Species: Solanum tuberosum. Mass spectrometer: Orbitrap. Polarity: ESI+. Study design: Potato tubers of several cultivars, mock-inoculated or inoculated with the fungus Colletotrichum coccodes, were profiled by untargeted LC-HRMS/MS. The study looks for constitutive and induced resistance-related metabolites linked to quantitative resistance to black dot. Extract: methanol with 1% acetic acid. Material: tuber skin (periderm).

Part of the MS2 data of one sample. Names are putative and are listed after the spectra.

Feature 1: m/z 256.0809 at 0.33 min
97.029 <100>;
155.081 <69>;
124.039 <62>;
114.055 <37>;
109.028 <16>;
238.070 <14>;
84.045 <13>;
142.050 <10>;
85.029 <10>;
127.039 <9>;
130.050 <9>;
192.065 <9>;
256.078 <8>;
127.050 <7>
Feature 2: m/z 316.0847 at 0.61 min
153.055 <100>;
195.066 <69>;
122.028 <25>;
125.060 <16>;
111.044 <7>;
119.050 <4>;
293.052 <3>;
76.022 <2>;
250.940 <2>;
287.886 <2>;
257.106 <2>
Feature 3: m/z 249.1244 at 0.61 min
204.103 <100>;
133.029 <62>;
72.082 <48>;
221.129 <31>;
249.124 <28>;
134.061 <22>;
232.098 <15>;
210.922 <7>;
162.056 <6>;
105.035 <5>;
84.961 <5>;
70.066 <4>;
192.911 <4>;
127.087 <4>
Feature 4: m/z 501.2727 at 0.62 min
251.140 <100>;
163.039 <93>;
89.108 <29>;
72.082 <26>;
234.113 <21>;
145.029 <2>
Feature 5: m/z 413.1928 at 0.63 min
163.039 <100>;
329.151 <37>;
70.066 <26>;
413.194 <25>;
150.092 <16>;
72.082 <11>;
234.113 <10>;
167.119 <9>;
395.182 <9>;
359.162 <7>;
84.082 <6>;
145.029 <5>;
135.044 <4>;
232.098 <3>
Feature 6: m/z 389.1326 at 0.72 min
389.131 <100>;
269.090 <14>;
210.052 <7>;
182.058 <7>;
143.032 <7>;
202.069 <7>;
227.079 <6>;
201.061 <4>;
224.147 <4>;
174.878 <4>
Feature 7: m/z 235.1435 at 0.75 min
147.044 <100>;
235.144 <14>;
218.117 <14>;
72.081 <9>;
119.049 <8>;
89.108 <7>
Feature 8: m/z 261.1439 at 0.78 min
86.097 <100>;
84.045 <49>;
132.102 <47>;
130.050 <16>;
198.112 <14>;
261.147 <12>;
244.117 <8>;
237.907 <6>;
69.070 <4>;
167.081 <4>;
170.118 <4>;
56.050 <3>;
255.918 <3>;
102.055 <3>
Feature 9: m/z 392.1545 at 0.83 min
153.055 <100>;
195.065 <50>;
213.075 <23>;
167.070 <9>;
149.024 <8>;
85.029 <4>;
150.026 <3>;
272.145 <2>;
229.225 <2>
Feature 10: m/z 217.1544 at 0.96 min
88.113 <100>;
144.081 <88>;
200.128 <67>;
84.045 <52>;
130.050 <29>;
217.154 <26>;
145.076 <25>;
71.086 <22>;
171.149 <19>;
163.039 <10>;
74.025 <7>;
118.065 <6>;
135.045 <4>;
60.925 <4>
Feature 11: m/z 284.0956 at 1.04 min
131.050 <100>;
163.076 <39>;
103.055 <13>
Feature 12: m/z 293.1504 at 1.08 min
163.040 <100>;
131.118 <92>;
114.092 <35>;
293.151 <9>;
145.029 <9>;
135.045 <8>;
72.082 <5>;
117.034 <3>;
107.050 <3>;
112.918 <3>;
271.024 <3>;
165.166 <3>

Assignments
1 (256.0809): The ion is C11H14NO6+. Confidence 0.99.
Assigned peaks: 84.045 C4H6NO+; 85.029 C4H5O2+; 97.029 C5H5O2+; 109.028 C6H5O2+; 114.055 C5H8NO2+; 124.039 C6H6NO2+; 127.039 C6H7O3+; 130.050 C5H8NO3+; 142.050 C6H8NO3+; 192.065 C10H10NO3+ (loss of CH2O2 + H2O); 238.070 C11H12NO5+ (loss of H2O)
Possible structures (probability): ribosylnicotinic acid, O=C([O-])c1ccc[n+](C2OC(CO)C(O)C2O)c1 as [M+H]+ (7%); O=C(CN1C(=O)CCC1C(=O)O)C(O)C(O)C(O)CO as [M+H-2H2O]+ (3%); not listed (90%)
2 (316.0847): Likely formula C13H17NO6S ([M+H]+, ion C13H18NO6S+). Likely class: Carboxylic acids and derivatives. Confidence 0.96.
Assigned peaks: 111.044 C6H7O2+; 122.028 C3H8NO2S+; 125.060 C7H9O2+; 153.055 C8H9O3+; 195.066 C10H11O4+
Possible structures for C13H17NO6S [M+H]+ (probability): COc1cc(C(CC(=O)O)SCC(N)C(=O)O)ccc1O (in silico) (22%); not listed (78%)
3 (249.1244): The ion is C13H17N2O3+.
Assigned peaks: 72.082 C4H10N+; 105.035 C7H5O+; 133.029 C8H5O2+; 134.061 C8H8NO+; 162.056 C9H8NO2+ (loss of C4H9NO); 204.103 C12H14NO2+ (loss of CH3NO); 221.129 C12H17N2O2+ (loss of CO); 232.098 C13H14NO3+ (loss of NH3); 249.124 C13H17N2O3+ (precursor)
Possible structures for C13H16N2O3 [M+H]+ (probability): NCCCCNC(=O)C=CC1=CC(=O)C(=O)C=C1 (in silico) (17%); not listed (83%)
4 (501.2727): The ion is C26H37N4O6+. Likely class: Cinnamic acids and derivatives.
Assigned peaks: 72.082 C4H10N+; 89.108 C4H13N2+; 163.039 C9H7O3+; 234.113 C13H16NO3+; 251.140 C13H19N2O3+
5 (413.1928): Likely formula C19H28N2O8 ([M+H]+, ion C19H29N2O8+).
Assigned peaks: 70.066 C4H8N+; 72.082 C4H10N+; 84.082 C5H10N+; 145.029 C9H5O2+; 150.092 C9H12NO+; 163.039 C9H7O3+; 167.119 C9H15N2O+; 234.113 C13H16NO3+; 329.151 C18H21N2O4+ (loss of CH8O4); 359.162 C19H23N2O5+ (loss of 3 H2O); 395.182 C19H27N2O7+ (loss of H2O); 413.194 C19H29N2O8+ (precursor)
Possible structures for C19H28N2O8 [M+H]+ (probability): O=C(C=Cc1ccc(O)c(O)c1)NCCCCNCC(=O)C(O)C(O)C(O)CO (in silico) (17%); not listed (83%)
6 (389.1326): Likely formula C17H22N2O7 ([M+Na]+, ion C17H22N2NaO7+). Confidence 0.97.
Assigned peaks: 143.032 C4H8NaO4+; 182.058 C10H9NNaO+; 202.069 C6H13NNaO5+; 210.052 C11H9NNaO2+; 227.079 C11H12N2NaO2+; 269.090 C13H14N2NaO3+; 389.131 C17H22N2NaO7+ (precursor)
Possible structures for C17H22N2O7 [M+Na]+ (probability): O=CC(NC(Cc1c[nH]c2ccccc12)C(=O)O)C(O)C(O)C(O)CO (in silico) (20%); O=C(O)C(Cc1c[nH]c2ccccc12)NCC(=O)C(O)C(O)C(O)CO (7%); not listed (73%)
7 (235.1435): Formula C13H18N2O2, ion [M+H]+. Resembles Coumaroyl putrescin (c1cc(C=CC(=O)NCCCCN)ccc1O) but not peak for peak; possibly an isomer. Belongs to Cinnamic acids and derivatives.
Assigned peaks: 89.108 C4H13N2+; 119.049 C8H7O+; 147.044 C9H7O2+ (loss of C4H12N2); 218.117 C13H16NO2+ (loss of NH3); 235.144 C13H19N2O2+ (precursor)
8 (261.1439): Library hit: gamma-Glutamylleucine; C11H20N2O5; [M+H]+; CC(C)CC(NC(=O)CCC(N)C(=O)O)C(=O)O. No standard was run, so an isomer is possible. Class: Organic acids and derivatives / Carboxylic acids and derivatives.
Assigned peaks: 56.050 C3H6N+; 84.045 C4H6NO+; 86.097 C5H12N+; 102.055 C4H8NO2+; 130.050 C5H8NO3+; 132.102 C6H14NO2+; 170.118 C9H16NO2+ (loss of C2H5NO3); 198.112 C10H16NO3+ (loss of CH5NO2); 244.117 C11H18NO5+ (loss of NH3); 261.147 C11H21N2O5+ (precursor)
9 (392.1545): Likely formula C16H22O10 ([M+NH4]+, ion C16H26NO10+). Likely class: Organooxygen compounds.
Assigned peaks: 149.024 C8H5O3+; 153.055 C8H9O3+; 167.070 C9H11O3+; 195.065 C10H11O4+; 213.075 C10H13O5+
10 (217.1544): Likely formula C10H20N2O3 ([M+H]+, ion C10H21N2O3+). Likely class: Carboxylic acids and derivatives.
Assigned peaks: 71.086 C5H11+; 74.025 C2H4NO2+; 84.045 C4H6NO+; 88.113 C5H14N+; 118.065 C8H8N+ (loss of C2H13NO3); 130.050 C5H8NO3+ (loss of C5H13N); 171.149 C9H19N2O+ (loss of CH2O2); 200.128 C10H18NO3+ (loss of NH3); 217.154 C10H21N2O3+ (precursor)
Possible structures for C10H20N2O3 [M+H]+ (probability): 2-amino-5-oxo-5-(pentylamino)pentanoic acid, CCCCCNC(=O)CCC(N)C(=O)O (18%); 2-amino-5-(2-methylbutylamino)-5-oxopentanoic acid, CCC(C)CNC(=O)CCC(N)C(=O)O (in silico) (7%); CC(C)CCNC(=O)CCC(N)C(=O)O (in silico) (5%); not listed (70%)
11 (284.0956): The ion is C13H18NO4S+. Likely class: Carboxylic acids and derivatives. Confidence 1.00.
Assigned peaks: 103.055 C8H7+; 131.050 C9H7O+; 163.076 C10H11O2+
12 (293.1504): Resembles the [M+H]+ spectrum of Caffeoyl putrescin (NCCCCNC(=O)C=Cc1ccc(O)c(O)c1, m/z 251.1390); the precursor differs by +C2H2O. (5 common, 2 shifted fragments) So [M+H]+ of C15H20N2O4. The link is tentative.
Assigned peaks: 72.082 C4H10N+; 107.050 C7H7O+; 114.092 C6H12NO+; 117.034 C8H5O+; 131.118 C6H15N2O+; 135.045 C8H7O2+; 145.029 C9H5O2+; 163.040 C9H7O3+; 293.151 C15H21N2O4+ (precursor)
